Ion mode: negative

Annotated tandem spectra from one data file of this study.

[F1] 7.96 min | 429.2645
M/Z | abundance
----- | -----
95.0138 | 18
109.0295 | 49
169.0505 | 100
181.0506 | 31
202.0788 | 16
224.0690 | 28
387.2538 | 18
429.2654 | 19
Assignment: C26H37O5-; most likely C26H38O5 as [M-H]-. No structure assigned. (p = 0.73).
Chance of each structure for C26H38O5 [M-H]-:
CCC=CCC=CCC=CCCCCCCCC(=O)C1=C(O)C(C)=C(O)C(C)(O)C1=O, p=12%
other, p=88%
Assigned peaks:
95.0138 = C5H3O2-
109.0295 = C6H5O2-
169.0505 = C8H9O4-
181.0506 = C9H9O4-
224.0690 = C11H12O5-•
387.2538 = C24H35O4-
429.2654 = C26H37O5- precursor

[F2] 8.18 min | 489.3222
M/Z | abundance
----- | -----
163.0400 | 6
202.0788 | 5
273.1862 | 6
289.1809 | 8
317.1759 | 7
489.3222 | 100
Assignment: Composition C29H45O6-; not identified further. (p = 0.97).
Assigned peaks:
163.0400 = C9H7O3-
273.1862 = C18H25O2-
289.1809 = C18H25O3-
317.1759 = C19H25O4-
489.3222 = C29H45O6- precursor

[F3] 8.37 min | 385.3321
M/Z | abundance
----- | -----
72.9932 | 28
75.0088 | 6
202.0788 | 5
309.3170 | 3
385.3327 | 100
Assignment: Composition C23H45O4-; not identified further. Likely class: Fatty Acyls. (p = 0.99).
Assigned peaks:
72.9932 = C2HO3-
75.0088 = C2H3O3-
309.3170 = C21H41O-
385.3327 = C23H45O4- precursor

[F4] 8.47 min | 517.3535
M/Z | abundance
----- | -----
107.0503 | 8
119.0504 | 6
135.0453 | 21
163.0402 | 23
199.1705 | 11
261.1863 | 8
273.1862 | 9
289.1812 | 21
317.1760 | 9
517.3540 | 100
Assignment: C31H49O6-; most likely C31H50O6 as [M-H]-. No structure assigned. (p = 0.95).
Assigned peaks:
107.0503 = C7H7O-
119.0504 = C8H7O-
135.0453 = C8H7O2-
163.0402 = C9H7O3-
199.1705 = C12H23O2-
261.1863 = C17H25O2-
273.1862 = C18H25O2-
289.1812 = C18H25O3-
317.1760 = C19H25O4-
517.3540 = C31H49O6- precursor

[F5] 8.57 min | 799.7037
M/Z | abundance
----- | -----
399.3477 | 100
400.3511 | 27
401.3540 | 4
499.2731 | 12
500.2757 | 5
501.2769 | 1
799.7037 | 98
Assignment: Composition C48H95O8-; not identified further. Another ion of the same compound would help confirm this. (p = 0.92).
Assigned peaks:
399.3477 = C24H47O4-
799.7037 = C48H95O8- precursor

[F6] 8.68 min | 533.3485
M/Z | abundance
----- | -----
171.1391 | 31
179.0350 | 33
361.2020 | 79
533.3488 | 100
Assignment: Composition C31H49O7-; not identified further. (p = 0.98).
Assigned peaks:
171.1391 = C10H19O2-
179.0350 = C9H7O4-
361.2020 = C21H29O5-
533.3488 = C31H49O7- precursor

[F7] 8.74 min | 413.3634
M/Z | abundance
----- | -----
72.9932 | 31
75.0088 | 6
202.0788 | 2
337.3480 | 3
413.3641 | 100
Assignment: Composition C25H49O4-; not identified further. (p = 0.98).
Assigned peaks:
72.9932 = C2HO3-
75.0088 = C2H3O3-
337.3480 = C23H45O-
413.3641 = C25H49O4- precursor

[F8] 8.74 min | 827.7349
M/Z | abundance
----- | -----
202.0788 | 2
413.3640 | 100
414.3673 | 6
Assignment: Composition C50H99O8-; not identified further. Another ion of the same compound would help confirm this. (p = 0.93).
Assigned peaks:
413.3640 = C25H49O4-

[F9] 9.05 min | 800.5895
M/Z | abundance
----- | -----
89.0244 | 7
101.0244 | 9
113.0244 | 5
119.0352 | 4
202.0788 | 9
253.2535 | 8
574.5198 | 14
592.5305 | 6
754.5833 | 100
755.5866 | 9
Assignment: Composition C44H82NO11-; not identified further. (p = 0.98).
Assigned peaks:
89.0244 = C3H5O3-
101.0244 = C4H5O3-
113.0244 = C5H5O3-
119.0352 = C4H7O4-
253.2535 = C17H33O-
574.5198 = C37H68NO3-
592.5305 = C37H70NO4-
754.5833 = C43H80NO9-

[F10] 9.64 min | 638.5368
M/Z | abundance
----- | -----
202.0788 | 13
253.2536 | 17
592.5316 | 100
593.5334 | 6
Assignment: Composition C38H72NO6-; not identified further. (p = 1.00).
Assigned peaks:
253.2536 = C17H33O-
592.5316 = C37H70NO4-

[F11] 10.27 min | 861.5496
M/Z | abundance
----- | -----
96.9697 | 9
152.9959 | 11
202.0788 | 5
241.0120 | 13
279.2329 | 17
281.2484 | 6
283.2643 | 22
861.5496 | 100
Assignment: Fragments are those of a phosphatidylinositol. Mass fits PI 18:0_18:2, C45H83O13P, as [M-H]-.
Assigned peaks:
96.9697 = H2O4P-
152.9959 = C3H6O5P-
241.0120 = C6H10O8P-
279.2329 = C18H31O2-
281.2484 = C18H33O2-
283.2643 = C18H35O2-
861.5496 = C45H82O13P- precursor

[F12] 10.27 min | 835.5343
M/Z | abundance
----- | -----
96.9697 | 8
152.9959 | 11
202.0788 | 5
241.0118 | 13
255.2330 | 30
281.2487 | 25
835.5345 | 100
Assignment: PI 16:0_18:1, C43H81O13P, [M-H]-; phosphatidylinositol by its class-specific fragments.
Assigned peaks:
96.9697 = H2O4P-
152.9959 = C3H6O5P-
241.0118 = C6H10O8P-
255.2330 = C16H31O2-
281.2487 = C18H33O2-
835.5345 = C43H80O13P- precursor

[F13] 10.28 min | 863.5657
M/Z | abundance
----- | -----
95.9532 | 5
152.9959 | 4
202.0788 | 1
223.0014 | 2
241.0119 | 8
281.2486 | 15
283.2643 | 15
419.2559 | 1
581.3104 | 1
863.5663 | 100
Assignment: Lipid: PI 18:0_18:1 (C45H85O13P, [M-H]-).
Assigned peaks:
152.9959 = C3H6O5P-
223.0014 = C6H8O7P-
241.0119 = C6H10O8P-
281.2486 = C18H33O2-
283.2643 = C18H35O2-
419.2559 = C21H40O6P-
581.3104 = C27H50O11P-
863.5663 = C45H84O13P- precursor
